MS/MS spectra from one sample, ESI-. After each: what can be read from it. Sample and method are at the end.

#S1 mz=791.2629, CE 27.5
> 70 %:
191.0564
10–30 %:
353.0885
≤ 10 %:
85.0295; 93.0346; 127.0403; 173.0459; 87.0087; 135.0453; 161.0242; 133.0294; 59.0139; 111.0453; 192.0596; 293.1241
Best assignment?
Not annotated.

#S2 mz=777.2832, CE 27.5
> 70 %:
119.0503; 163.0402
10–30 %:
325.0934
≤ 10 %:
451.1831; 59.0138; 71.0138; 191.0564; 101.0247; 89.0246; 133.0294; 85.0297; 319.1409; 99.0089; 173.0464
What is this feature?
Unknown.

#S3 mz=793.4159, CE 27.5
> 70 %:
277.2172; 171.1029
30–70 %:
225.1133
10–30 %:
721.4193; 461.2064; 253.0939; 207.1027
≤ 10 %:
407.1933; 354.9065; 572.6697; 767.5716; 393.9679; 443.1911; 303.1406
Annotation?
Unknown.

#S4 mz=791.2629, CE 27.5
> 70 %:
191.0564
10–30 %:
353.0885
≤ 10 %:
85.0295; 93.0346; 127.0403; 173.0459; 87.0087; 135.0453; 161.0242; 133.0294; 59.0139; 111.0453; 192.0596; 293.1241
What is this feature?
Unknown.

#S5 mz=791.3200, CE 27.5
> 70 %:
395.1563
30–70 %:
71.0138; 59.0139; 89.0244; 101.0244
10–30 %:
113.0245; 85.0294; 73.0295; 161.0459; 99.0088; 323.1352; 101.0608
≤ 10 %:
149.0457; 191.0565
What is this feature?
The ion is C32H55O22-. Confidence 0.93.

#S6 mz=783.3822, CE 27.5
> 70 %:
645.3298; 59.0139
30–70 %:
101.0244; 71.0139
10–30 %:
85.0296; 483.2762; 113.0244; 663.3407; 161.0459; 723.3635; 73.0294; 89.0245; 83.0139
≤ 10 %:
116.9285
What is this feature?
The ion is C39H59O16-. Likely class: Steroids and steroid derivatives. Confidence 0.97.

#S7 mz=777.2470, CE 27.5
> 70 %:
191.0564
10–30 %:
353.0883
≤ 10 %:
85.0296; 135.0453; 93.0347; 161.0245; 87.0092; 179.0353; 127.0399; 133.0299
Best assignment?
No annotation.

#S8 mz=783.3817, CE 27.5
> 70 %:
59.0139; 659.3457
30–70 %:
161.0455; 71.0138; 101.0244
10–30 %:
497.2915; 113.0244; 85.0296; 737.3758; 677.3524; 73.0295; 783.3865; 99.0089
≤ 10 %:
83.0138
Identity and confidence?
The ion is C39H59O16-. Likely class: Steroids and steroid derivatives. Confidence 0.98.

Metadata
Organism listed for the study: Crataegus pinnatifida
Mass spectrometer: Q Exactive
Project: Reference metabolome of Crataegus pinnatifida, several tissues, redundant spectra removed
